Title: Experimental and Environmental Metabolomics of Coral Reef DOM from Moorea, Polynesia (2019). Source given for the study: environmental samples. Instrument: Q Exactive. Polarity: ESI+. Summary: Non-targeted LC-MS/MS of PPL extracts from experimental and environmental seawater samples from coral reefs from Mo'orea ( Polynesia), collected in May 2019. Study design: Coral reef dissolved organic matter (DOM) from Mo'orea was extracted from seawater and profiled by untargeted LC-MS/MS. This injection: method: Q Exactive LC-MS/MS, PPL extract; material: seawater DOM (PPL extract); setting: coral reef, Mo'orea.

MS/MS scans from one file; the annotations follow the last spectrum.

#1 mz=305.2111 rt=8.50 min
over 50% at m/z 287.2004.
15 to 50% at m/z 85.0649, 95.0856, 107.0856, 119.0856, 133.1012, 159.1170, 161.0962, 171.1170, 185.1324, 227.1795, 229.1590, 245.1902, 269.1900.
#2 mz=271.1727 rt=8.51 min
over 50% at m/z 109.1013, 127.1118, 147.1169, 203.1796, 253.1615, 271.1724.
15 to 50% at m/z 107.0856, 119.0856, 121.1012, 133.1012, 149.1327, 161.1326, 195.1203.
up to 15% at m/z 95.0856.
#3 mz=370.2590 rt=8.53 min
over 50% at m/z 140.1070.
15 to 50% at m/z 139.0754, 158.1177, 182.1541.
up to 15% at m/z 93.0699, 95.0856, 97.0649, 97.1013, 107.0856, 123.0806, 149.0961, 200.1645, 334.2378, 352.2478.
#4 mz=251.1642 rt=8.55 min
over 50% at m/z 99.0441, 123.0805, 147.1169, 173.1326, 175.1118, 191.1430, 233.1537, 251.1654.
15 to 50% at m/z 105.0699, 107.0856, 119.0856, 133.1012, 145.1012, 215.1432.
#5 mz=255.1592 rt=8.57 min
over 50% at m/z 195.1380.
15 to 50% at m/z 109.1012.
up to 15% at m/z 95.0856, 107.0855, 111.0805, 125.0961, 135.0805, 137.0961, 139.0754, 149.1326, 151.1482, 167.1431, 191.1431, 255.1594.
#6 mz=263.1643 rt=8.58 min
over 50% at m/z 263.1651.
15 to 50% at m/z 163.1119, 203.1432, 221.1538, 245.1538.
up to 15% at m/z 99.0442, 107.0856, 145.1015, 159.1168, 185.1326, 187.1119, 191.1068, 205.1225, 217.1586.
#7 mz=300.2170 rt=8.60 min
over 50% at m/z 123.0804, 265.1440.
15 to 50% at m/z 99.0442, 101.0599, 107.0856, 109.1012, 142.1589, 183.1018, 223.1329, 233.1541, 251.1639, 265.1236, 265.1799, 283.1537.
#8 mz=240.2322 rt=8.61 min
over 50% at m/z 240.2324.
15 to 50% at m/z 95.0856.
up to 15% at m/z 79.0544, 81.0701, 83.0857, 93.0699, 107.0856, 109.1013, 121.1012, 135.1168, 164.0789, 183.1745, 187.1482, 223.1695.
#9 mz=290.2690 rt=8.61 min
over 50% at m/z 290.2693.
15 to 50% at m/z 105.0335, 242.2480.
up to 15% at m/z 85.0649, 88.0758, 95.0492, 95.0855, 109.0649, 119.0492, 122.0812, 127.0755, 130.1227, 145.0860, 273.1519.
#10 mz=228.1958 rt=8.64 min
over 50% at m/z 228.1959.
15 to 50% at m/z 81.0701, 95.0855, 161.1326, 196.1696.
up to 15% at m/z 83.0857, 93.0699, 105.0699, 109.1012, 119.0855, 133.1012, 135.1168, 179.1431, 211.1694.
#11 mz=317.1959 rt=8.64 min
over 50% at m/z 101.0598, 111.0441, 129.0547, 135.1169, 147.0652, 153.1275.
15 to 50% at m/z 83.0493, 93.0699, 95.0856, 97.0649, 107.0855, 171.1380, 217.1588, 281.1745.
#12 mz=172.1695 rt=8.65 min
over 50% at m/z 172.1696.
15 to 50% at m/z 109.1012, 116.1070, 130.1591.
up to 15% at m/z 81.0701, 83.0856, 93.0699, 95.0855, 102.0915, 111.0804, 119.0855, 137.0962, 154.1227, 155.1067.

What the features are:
1 (305.2111): Composition C19H29O3+; not identified further.
Assigned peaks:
  287.2004 C19H27O2+ (loss of H2O)
  269.1900 C19H25O+ (loss of 2 H2O)
  245.1902 C17H25O+ (loss of C2H4O2)
  229.1590 C16H21O+ (loss of C3H8O2)
  227.1795 C17H23+ (loss of C2H6O3)
  185.1324 C14H17+
  171.1170 C13H15+
  161.0962 C11H13O+
  159.1170 C12H15+
  119.0856 C9H11+
  107.0856 C8H11+
  95.0856 C7H11+
  85.0649 C5H9O+
2 (271.1727): Precursor ion composition C15H27O2S+; no structure assigned.
Assigned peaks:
  271.1724 precursor
  253.1615 C15H25OS+ (loss of H2O)
  203.1796 C15H23+ (loss of H4O2S)
  195.1203 C12H19S+ (loss of C3H8O2)
  161.1326 C12H17+
  149.1327 C11H17+
  147.1169 C11H15+
  127.1118 C8H15O+
  119.0856 C9H11+
  109.1013 C8H13+
  107.0856 C8H11+
  95.0856 C7H11+
3 (370.2590): Ion C20H36NO5+, likely [M+H]+ of C20H35NO5; structure open.
Assigned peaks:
  352.2478 C20H34NO4+ (loss of H2O)
  334.2378 C20H32NO3+ (loss of 2 H2O)
  200.1645 C11H22NO2+
  182.1541 C11H20NO+
  158.1177 C8H16NO2+
  149.0961 C10H13O+
  140.1070 C8H14NO+
  139.0754 C8H11O2+
  107.0856 C8H11+
  97.1013 C7H13+
  97.0649 C6H9O+
  95.0856 C7H11+
  93.0699 C7H9+
4 (251.1642): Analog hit: parthenolide | C=C1C(=O)OC2C1CCC(C)=CCCC1(C)OC21 | [M+H]+ | delta +2.0157 | +H2. Likely C15H22O3, observed as [M+H]+. Treat the relationship as a lead only. Possibly an in-source product of 7.
Assigned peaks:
  251.1654 precursor
  233.1537 C15H21O2+ (loss of H2O)
  215.1432 C15H19O+ (loss of 2 H2O)
  191.1430 C13H19O+ (loss of C2H4O2)
  175.1118 C12H15O+ (loss of C3H8O2)
  173.1326 C13H17+ (loss of C2H6O3)
  147.1169 C11H15+
  145.1012 C11H13+
  119.0856 C9H11+
  107.0856 C8H11+
  105.0699 C8H9+
5 (255.1592): Composition C14H23O4+; not identified further.
Assigned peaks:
  255.1594 precursor
  195.1380 C12H19O2+ (loss of C2H4O2)
  191.1431 C13H19O+ (loss of CH2O2 + H2O)
  167.1431 C11H19O+ (loss of C3H4O3)
  151.1482 C11H19+
  149.1326 C11H17+
  139.0754 C8H11O2+
  137.0961 C9H13O+
  135.0805 C9H11O+
  125.0961 C8H13O+
  111.0805 C7H11O+
  109.1012 C8H13+
  107.0855 C8H11+
  95.0856 C7H11+
6 (263.1643): Composition C16H23O3+; not identified further.
Assigned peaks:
  263.1651 precursor
  245.1538 C16H21O2+ (loss of H2O)
  221.1538 C14H21O2+ (loss of C2H2O)
  217.1586 C15H21O+ (loss of CH2O2)
  205.1225 C13H17O2+ (loss of C3H6O)
  203.1432 C14H19O+ (loss of C2H4O2)
  191.1068 C12H15O2+ (loss of C4H8O)
  187.1119 C13H15O+ (loss of C3H8O2)
  185.1326 C14H17+ (loss of C2H6O3)
  163.1119 C11H15O+
  159.1168 C12H15+
  145.1015 C11H13+
  107.0856 C8H11+
  99.0442 C5H7O2+
7 (300.2170): Composition C16H30NO4+; not identified further.
Assigned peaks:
  265.1799 C16H25O3+ (loss of H2O + NH3)
  251.1639 C15H23O3+ (loss of CH7NO)
  233.1541 C15H21O2+ (loss of CH9NO2)
  223.1329 C13H19O3+ (loss of C3H11NO)
  183.1018 C10H15O3+
  109.1012 C8H13+
  107.0856 C8H11+
  101.0599 C5H9O2+
  99.0442 C5H7O2+
8 (240.2322): Composition C15H30NO+; not identified further.
Assigned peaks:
  240.2324 precursor
  183.1745 C12H23O+ (loss of C3H7N)
  109.1013 C8H13+
  107.0856 C8H11+
  95.0856 C7H11+
  93.0699 C7H9+
  83.0857 C6H11+
  81.0701 C6H9+
  79.0544 C6H7+
9 (290.2690): Composition C16H36NO3+; not identified further.
Assigned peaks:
  290.2693 precursor
  242.2480 C15H32NO+ (loss of CH4O2)
  145.0860 C7H13O3+
  130.1227 C7H16NO+
  127.0755 C7H11O2+
  122.0812 C4H12NO3+
  109.0649 C7H9O+
  95.0855 C7H11+
  95.0492 C6H7O+
  88.0758 C4H10NO+
  85.0649 C5H9O+
10 (228.1958): Composition C13H26NO2+; not identified further.
Assigned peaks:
  228.1959 precursor
  211.1694 C13H23O2+ (loss of NH3)
  196.1696 C12H22NO+ (loss of CH4O)
  179.1431 C12H19O+ (loss of CH7NO)
  161.1326 C12H17+ (loss of CH9NO2)
  135.1168 C10H15+ (loss of C3H11NO2)
  119.0855 C9H11+
  109.1012 C8H13+
  105.0699 C8H9+
  95.0855 C7H11+
  93.0699 C7H9+
  83.0857 C6H11+
  81.0701 C6H9+
11 (317.1959): Ion C16H29O6+, likely [M+H]+ of C16H28O6; structure open.
Assigned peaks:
  281.1745 C16H25O4+ (loss of 2 H2O)
  217.1588 C15H21O+
  171.1380 C10H19O2+
  153.1275 C10H17O+
  147.0652 C6H11O4+
  135.1169 C10H15+
  129.0547 C6H9O3+
  111.0441 C6H7O2+
  107.0855 C8H11+
  101.0598 C5H9O2+
  97.0649 C6H9O+
  95.0856 C7H11+
  93.0699 C7H9+
  83.0493 C5H7O+
12 (172.1695): Ion C10H22NO+, likely [M+H]+ of C10H21NO; structure open.
Ranked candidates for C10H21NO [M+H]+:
  N,N-Dibutylacetamide, CCCCN(CCCC)C(C)=O (0.14)
  none of these (0.86)
Assigned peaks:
  172.1696 precursor
  130.1591 C8H20N+ (loss of C2H2O)
  116.1070 C6H14NO+ (loss of C4H8)
  109.1012 C8H13+ (loss of C2H9NO)
  102.0915 C5H12NO+ (loss of C5H10)
  95.0855 C7H11+ (loss of C3H11NO)
  83.0856 C6H11+ (loss of C4H11NO)
  81.0701 C6H9+ (loss of C4H13NO)
